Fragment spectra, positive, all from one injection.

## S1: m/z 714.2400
108.0538 (rel. 51)
111.9198 (rel. 45)
136.9079 (rel. 49)
138.0550 (rel. 107)
164.9309 (rel. 110)
164.9774 (rel. 46)
203.0526 (rel. 204) C6H12NaO6+
204.0865 (rel. 88)
244.0795 (rel. 777) C8H15NNaO6+
245.0813 (rel. 53)
264.0621 (rel. 53)
365.1063 (rel. 429)
388.1218 (rel. 999)
511.1645 (rel. 300) C18H32NaO15+
534.1765 (rel. 219)
568.1858 (rel. 282) C20H35NNaO16+
657.2223 (rel. 60)
714.2438 (rel. 610) C26H45NNaO20+ (precursor)
What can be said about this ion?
C26H45NO20, [M+Na]+: Glycan A-Type II Tetrasaccharide or an isomer (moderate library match). CC(=O)NC1C(OC2C(O)C(CO)OC(OC3C(CO)OC(O)C(O)C3O)C2OC2OC(C)C(O)C(O)C2O)OC(CO)C(O)C1O. (Organooxygen compounds). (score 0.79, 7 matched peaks). It comes off at 0.3 min.

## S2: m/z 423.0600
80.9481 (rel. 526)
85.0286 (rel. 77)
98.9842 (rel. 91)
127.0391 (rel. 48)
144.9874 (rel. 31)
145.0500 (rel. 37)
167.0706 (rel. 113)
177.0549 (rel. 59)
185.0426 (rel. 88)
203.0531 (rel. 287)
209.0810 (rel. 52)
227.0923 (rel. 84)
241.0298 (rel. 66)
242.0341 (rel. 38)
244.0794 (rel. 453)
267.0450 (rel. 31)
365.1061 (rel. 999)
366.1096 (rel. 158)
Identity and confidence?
Unknown. It comes off at 0.3 min.

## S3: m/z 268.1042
73.0288 (rel. 35)
117.0548 (rel. 39)
136.0620 (rel. 570) C5H6N5+
137.0460 (rel. 910) C5H5N4O+
152.0570 (rel. 999) C5H6N5O+
153.0619 (rel. 47)
268.1031 (rel. 48) C10H14N5O4+ (precursor)
Best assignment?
Likely formula C10H13N5O4 ([M+H]+, ion C10H14N5O4+). Class: Purine nucleosides. Estimated probability 0.98. It comes off at 0.4 min.
Candidates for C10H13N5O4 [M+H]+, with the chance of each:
- 0.14 2'-Deoxyguanosine, N=c1nc(O)c2ncn(C3CC(O)C(CO)O3)c2[nH]1
- 0.86 something else

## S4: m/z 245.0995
70.0655 (rel. 33)
75.0445 (rel. 169) C3H7O2+
86.0967 (rel. 40)
107.0495 (rel. 52) C7H7O+
125.0599 (rel. 152) C7H9O2+
132.0659 (rel. 33)
152.0471 (rel. 102)
153.0549 (rel. 523) C8H9O3+ (loss of CH9NaO3)
154.0589 (rel. 50)
167.0705 (rel. 67) C9H11O3+ (loss of H7NaO3)
169.0500 (rel. 110)
170.0576 (rel. 50)
181.0498 (rel. 70)
195.0656 (rel. 36)
200.1284 (rel. 75)
213.0755 (rel. 137)
228.1230 (rel. 44)
245.0998 (rel. 999) C9H18NaO6+ (precursor)
Identity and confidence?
Likely formula C9H18O6 ([M+Na]+, ion C9H18NaO6+). Another ion of the same compound would help confirm this. Estimated probability 0.92. It comes off at 0.4 min.

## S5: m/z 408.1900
85.0286 (rel. 48) C4H5O2+
137.0599 (rel. 581) C8H9O2+
140.0686 (rel. 35)
167.0702 (rel. 41) C9H11O3+
179.0703 (rel. 76) C10H11O3+
181.0859 (rel. 95) C10H13O3+
211.0968 (rel. 999) C11H15O4+
212.1001 (rel. 137)
Annotation?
Likely formula C17H26O10 ([M+NH4]+, ion C17H30NO10+). Estimated probability 0.97. It comes off at 0.5 min.
Candidates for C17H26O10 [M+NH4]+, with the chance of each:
- 0.14 Todatriol glucoside, COc1cc(CC(O)COC2OC(CO)C(O)C(O)C2O)cc(O)c1OC
- 0.06 COc1cc(CC(O)CO)cc(OC)c1OC1OC(CO)C(O)C(O)C1O
- 0.04 COc1cc(CC(O)COC2OC(CO)C(O)C(O)C2O)cc(OC)c1O
- 0.76 something else

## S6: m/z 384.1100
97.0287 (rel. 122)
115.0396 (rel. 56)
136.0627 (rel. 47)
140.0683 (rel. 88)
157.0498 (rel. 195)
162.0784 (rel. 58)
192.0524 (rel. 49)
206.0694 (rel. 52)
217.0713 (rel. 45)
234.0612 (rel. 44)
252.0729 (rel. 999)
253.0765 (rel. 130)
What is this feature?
Unknown. It comes off at 0.7 min.

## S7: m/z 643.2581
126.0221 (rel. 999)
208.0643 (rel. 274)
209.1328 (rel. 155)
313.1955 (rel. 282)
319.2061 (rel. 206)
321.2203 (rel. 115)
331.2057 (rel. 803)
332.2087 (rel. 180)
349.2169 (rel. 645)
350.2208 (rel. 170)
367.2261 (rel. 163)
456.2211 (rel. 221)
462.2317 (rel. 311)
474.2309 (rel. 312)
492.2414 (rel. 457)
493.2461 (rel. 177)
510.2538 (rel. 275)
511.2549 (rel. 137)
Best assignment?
No annotation. It comes off at 1.5 min.

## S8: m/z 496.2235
84.0810 (rel. 999) C5H10N+
106.0652 (rel. 291) C7H8N+
126.0220 (rel. 427) C2H8NO3S+
129.1026 (rel. 84) C6H13N2O+
130.0864 (rel. 485) C6H12NO2+
141.1023 (rel. 437) C7H13N2O+
147.1126 (rel. 712) C6H15N2O2+
160.0430 (rel. 92) C6H10NO2S+
173.0922 (rel. 146) C7H13N2O3+
175.0872 (rel. 142) C10H11N2O+
201.0662 (rel. 400)
204.1347 (rel. 549) C8H18N3O3+
316.3277 (rel. 77)
335.2358 (rel. 155)
337.1875 (rel. 461) C16H25N4O4+
347.1718 (rel. 885) C17H23N4O4+
348.1773 (rel. 83)
460.2498 (rel. 131)
Best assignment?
Likely formula C22H33N5O6S ([M+H]+, ion C22H34N5O6S+). Estimated probability 0.97. It comes off at 1.6 min.
Candidates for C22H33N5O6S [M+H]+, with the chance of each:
- 0.22 CC1(C)SC(C(NC(=O)C(N)c2ccccc2)C(=O)NCCCCC(N)C(=O)O)NC1C(=O)O (in silico)
- 0.78 something else

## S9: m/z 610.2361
126.0221 (rel. 999) C2H8NO3S+
208.0642 (rel. 129) C7H14NO4S+
209.1325 (rel. 113) C16H17+
223.1491 (rel. 105) C17H19+
253.1568 (rel. 91)
303.2093 (rel. 102) C23H27+
315.2110 (rel. 140) C24H27+
321.2214 (rel. 361) C23H29O+
333.2211 (rel. 530) C24H29O+
334.2240 (rel. 246)
339.2320 (rel. 96) C23H31O2+
351.2329 (rel. 132) C24H31O2+
446.2345 (rel. 99) C25H36NO4S+
458.2371 (rel. 447)
459.2364 (rel. 82)
464.2474 (rel. 335)
476.2464 (rel. 241) C22H38NO10+
494.2564 (rel. 265)
Annotation?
Likely formula C26H43NO11S2 ([M+H]+, ion C26H44NO11S2+). Class: Steroids and steroid derivatives. Estimated probability 0.90. It comes off at 1.7 min.

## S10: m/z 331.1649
85.0287 (rel. 43) C4H5O2+
99.0442 (rel. 34)
105.0337 (rel. 75) C7H5O+
123.0806 (rel. 32)
149.0599 (rel. 999) C9H9O2+
151.0759 (rel. 31)
183.1018 (rel. 45) C10H15O3+
239.1173 (rel. 72) C15H15N2O+ (loss of C3H8O3)
254.1175 (rel. 286) C16H16NO2+ (loss of C2H7NO2)
255.1208 (rel. 51)
282.1109 (rel. 63) C17H16NO3+ (loss of CH7NO)
296.1273 (rel. 51) C18H18NO3+ (loss of H2O + NH3)
299.1380 (rel. 45) C17H19N2O3+ (loss of CH4O)
Which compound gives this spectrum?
Ion formula C18H23N2O4+; adduct and structure open. Estimated probability 0.97. It comes off at 1.8 min.

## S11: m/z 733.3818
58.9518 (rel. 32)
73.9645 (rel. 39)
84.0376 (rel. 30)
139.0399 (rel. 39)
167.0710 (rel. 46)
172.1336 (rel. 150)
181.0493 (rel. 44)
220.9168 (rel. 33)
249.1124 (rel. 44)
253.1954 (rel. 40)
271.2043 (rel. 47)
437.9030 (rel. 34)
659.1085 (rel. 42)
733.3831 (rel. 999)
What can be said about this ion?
No confident match or formula. It comes off at 2.0 min.

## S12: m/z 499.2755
69.0339 (rel. 166) C4H5O+
73.0287 (rel. 60) C3H5O2+
83.0493 (rel. 112) C5H7O+
87.0442 (rel. 440) C4H7O2+
89.0598 (rel. 999) C4H9O2+
90.0633 (rel. 58)
99.0441 (rel. 394) C5H7O2+
111.0442 (rel. 277) C6H7O2+
125.0598 (rel. 98) C7H9O2+
129.0547 (rel. 63) C6H9O3+
131.0704 (rel. 75) C6H11O3+
133.0860 (rel. 546) C6H13O3+
137.0597 (rel. 252) C8H9O2+
155.0704 (rel. 220) C8H11O3+
173.0810 (rel. 68) C8H13O4+
177.1123 (rel. 72) C8H17O4+
181.0497 (rel. 170) C9H9O4+
271.0951 (rel. 62) C16H15O4+
What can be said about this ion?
Likely formula C22H42O12 ([M+H]+, ion C22H43O12+). Estimated probability 0.92. It comes off at 2.0 min.
Candidates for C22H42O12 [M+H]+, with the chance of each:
- 0.43 OCCOCCOCCOCCOC1COC2C(OCCOCCOCCOCCO)COC12
- 0.11 O=C(CCCCC(=O)OCCOCCOCCOCCO)OCCOCCOCCOCCO
- 0.46 something else

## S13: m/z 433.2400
60.0813 (rel. 185) C3H10N+
81.0701 (rel. 73) C6H9+
84.0810 (rel. 40)
85.0286 (rel. 999) C4H5O2+
89.0598 (rel. 69) C4H9O2+
95.0492 (rel. 43) C6H7O+
109.1012 (rel. 67) C8H13+
122.0271 (rel. 90) C3H8NO2S+
123.1169 (rel. 93) C9H15+
130.0863 (rel. 239) C6H12NO2+
133.1012 (rel. 51) C10H13+
144.1020 (rel. 208) C7H14NO2+
151.1119 (rel. 154) C10H15O+
169.1224 (rel. 114) C10H17O2+
253.1434 (rel. 312) C14H21O4+
254.1467 (rel. 48)
298.2010 (rel. 47) C16H28NO4+
433.2370 (rel. 719) C20H37N2O6S+ (precursor)
Which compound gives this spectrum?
Likely formula C20H36N2O6S ([M+H]+, ion C20H37N2O6S+). Estimated probability 0.93. It comes off at 2.1 min.
Candidates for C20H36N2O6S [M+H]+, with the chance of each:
- 0.14 CCCCCC=CC(CC(=O)OC(CC(=O)[O-])C[N+](C)(C)C)SCC(N)C(=O)O (in silico)
- 0.03 CCCCCC=CC(CC(=O)OC(CCC(=O)[O-])[N+](C)(C)C)SCC(N)C(=O)O (in silico)
- 0.83 something else

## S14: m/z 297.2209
81.0701 (rel. 207) C6H9+
85.0650 (rel. 168) C5H9O+
87.0441 (rel. 137)
95.0856 (rel. 161) C7H11+
107.0856 (rel. 140) C8H11+
133.1012 (rel. 198) C10H13+
145.1013 (rel. 236) C11H13+
147.1169 (rel. 287) C11H15+
157.1014 (rel. 207) C12H13+
159.1170 (rel. 354) C12H15+
171.1169 (rel. 143) C13H15+
197.1324 (rel. 138) C15H17+
209.1329 (rel. 132) C16H17+ (loss of C5H12O)
223.1484 (rel. 154) C17H19+ (loss of C4H10O)
239.1796 (rel. 150) C18H23+ (loss of C3H6O)
253.1950 (rel. 151) C19H25+ (loss of C2H4O)
279.2105 (rel. 414) C21H27+ (loss of H2O)
297.2208 (rel. 999) C21H29O+ (precursor)
What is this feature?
Ion formula C21H29O+; adduct and structure open. Class: Steroids and steroid derivatives. Estimated probability 1.00. It comes off at 2.6 min.

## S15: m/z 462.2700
81.0701 (rel. 277) C6H9+
93.0700 (rel. 157) C7H9+
95.0856 (rel. 189) C7H11+
107.0856 (rel. 172) C8H11+
121.1012 (rel. 161) C9H13+
126.0220 (rel. 999) C2H8NO3S+
133.1012 (rel. 206) C10H13+
145.1013 (rel. 197) C11H13+
147.1167 (rel. 159) C11H15+
159.1169 (rel. 316) C12H15+
161.1325 (rel. 159) C12H17+
199.1482 (rel. 329) C15H19+
208.0640 (rel. 169) C7H14NO4S+
209.1335 (rel. 200) C16H17+
213.1637 (rel. 178) C16H21+
319.2417 (rel. 213) C24H31+
337.2521 (rel. 295) C24H33O+
462.2676 (rel. 252) C26H40NO4S+ (precursor)
What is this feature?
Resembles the [M+H-2H2O]+ spectrum of (((7a,12b)-7,12-dihydroxy-24-oxocholan-24-yl)amino)ethanesulfonic acid (CC(CCC(=O)NCCS(=O)(=O)O)C1CCC2C3C(O)CC4CCCCC4(C)C3CC(O)C12C, m/z 464.2829); the precursor differs by -H2. Ion formula C26H40NO4S+. Treat the relationship as a lead only. It comes off at 2.6 min.

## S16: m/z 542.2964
89.0598 (rel. 132) C4H9O2+
111.0805 (rel. 159) C7H11O+
141.0183 (rel. 348) C6H5O4+
145.1012 (rel. 157) C11H13+
147.1170 (rel. 108) C11H15+
159.1169 (rel. 96) C12H15+
253.1950 (rel. 200) C19H25+
255.2108 (rel. 153) C19H27+
271.2054 (rel. 127) C19H27O+
277.1948 (rel. 111) C21H25+
295.2052 (rel. 577) C21H27O+
296.2084 (rel. 144)
313.2156 (rel. 999) C21H29O2+
314.2191 (rel. 225)
331.2267 (rel. 634) C21H31O3+
332.2303 (rel. 151)
349.2377 (rel. 536) C21H33O4+
350.2412 (rel. 155)
Identity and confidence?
Likely formula C27H40O10 ([M+NH4]+, ion C27H44NO10+). Class: Steroids and steroid derivatives. Estimated probability 0.92. It comes off at 2.6 min.
Candidates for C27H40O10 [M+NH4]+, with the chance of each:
- 0.25 CC12CC(=O)C3C(CCC4CC(O)CCC43C)C1CCC2C(=O)COC1OC(C(=O)O)C(O)C(O)C1O
- 0.15 CC12CC(=O)C3C(CCC4CC(OC5OC(C(=O)O)C(O)C(O)C5O)CCC43C)C1CCC2C(=O)CO
- 0.60 something else

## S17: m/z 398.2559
57.0704 (rel. 103) C4H9+
60.0813 (rel. 258) C3H10N+
81.0702 (rel. 92) C6H9+
85.0286 (rel. 565) C4H5O2+
85.0649 (rel. 150) C5H9O+
89.0598 (rel. 124)
91.0543 (rel. 90) C7H7+
93.0700 (rel. 92) C7H9+
95.0492 (rel. 112) C6H7O+
95.0855 (rel. 94) C7H11+
97.1012 (rel. 99) C7H13+
107.0856 (rel. 94) C8H11+
117.0699 (rel. 97) C9H9+
125.0961 (rel. 203) C8H13O+
177.1271 (rel. 109) C12H17O+
197.1294 (rel. 115)
232.1181 (rel. 925) C10H18NO5+
398.2542 (rel. 999) C21H36NO6+ (precursor)
What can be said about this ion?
Lipid: CAR 14:3;O2 (C21H35NO6, [M+H]+). It comes off at 2.6 min.

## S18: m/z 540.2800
81.0703 (rel. 190) C6H9+
89.0599 (rel. 182) C4H9O2+
95.0858 (rel. 178) C7H11+
107.0855 (rel. 234) C8H11+
109.1015 (rel. 263) C8H13+
119.0856 (rel. 201) C9H11+
125.0965 (rel. 184) C8H13O+
133.1015 (rel. 215) C10H13+
137.0598 (rel. 197) C8H9O2+
145.1014 (rel. 190) C11H13+
147.1170 (rel. 264) C11H15+
251.1801 (rel. 176) C19H23+
283.2057 (rel. 204) C20H27O+
293.1903 (rel. 250) C21H25O+
311.2003 (rel. 697) C21H27O2+
329.2117 (rel. 340) C21H29O3+
347.2225 (rel. 999) C21H31O4+
348.2255 (rel. 217)
What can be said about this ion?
Likely formula C27H38O10 ([M+NH4]+, ion C27H42NO10+). Class: Steroids and steroid derivatives. Estimated probability 0.98. It comes off at 2.7 min.

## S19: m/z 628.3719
84.0446 (rel. 165) C4H6NO+
89.0599 (rel. 100) C4H9O2+
107.0856 (rel. 31)
126.0551 (rel. 639) C6H8NO2+
127.0584 (rel. 41)
133.0863 (rel. 58) C6H13O3+
138.0551 (rel. 579) C7H8NO2+
139.0585 (rel. 38)
144.0658 (rel. 120) C6H10NO3+
162.1131 (rel. 43) C7H16NO3+
168.0656 (rel. 215) C8H10NO3+
181.0492 (rel. 40) C9H9O4+
186.0763 (rel. 225) C8H12NO4+
204.0869 (rel. 999) C8H14NO5+
205.0907 (rel. 79)
What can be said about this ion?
Ion formula C32H54NO11+; adduct and structure open. Estimated probability 0.98. It comes off at 2.7 min.

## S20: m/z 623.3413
69.0702 (rel. 131) C5H9+
81.0703 (rel. 102) C6H9+
89.0600 (rel. 80) C4H9O2+
95.0856 (rel. 131) C7H11+
113.0599 (rel. 159) C6H9O2+
121.1014 (rel. 90) C9H13+
125.0598 (rel. 133) C7H9O2+
133.1016 (rel. 81) C10H13+
141.0184 (rel. 123) C6H5O4+
159.1171 (rel. 80) C12H15+
175.1476 (rel. 93) C13H19+
269.1897 (rel. 127) C19H25O+
285.1848 (rel. 139) C19H25O2+
287.2000 (rel. 172) C19H27O2+
365.2848 (rel. 94) C26H37O+
429.3003 (rel. 111) C27H41O4+
447.3100 (rel. 999) C27H43O5+
448.3124 (rel. 274)
What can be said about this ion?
Likely formula C33H50O11 ([M+H]+, ion C33H51O11+). Class: Steroids and steroid derivatives. Estimated probability 0.98. It comes off at 2.9 min.

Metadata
Organism or sample type: Homo sapiens
Mass spectrometer: Q Exactive
Method: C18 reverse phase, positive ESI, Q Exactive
Time: day 4
Material: feces
Extract: ethanol-water (9:1)
Accession: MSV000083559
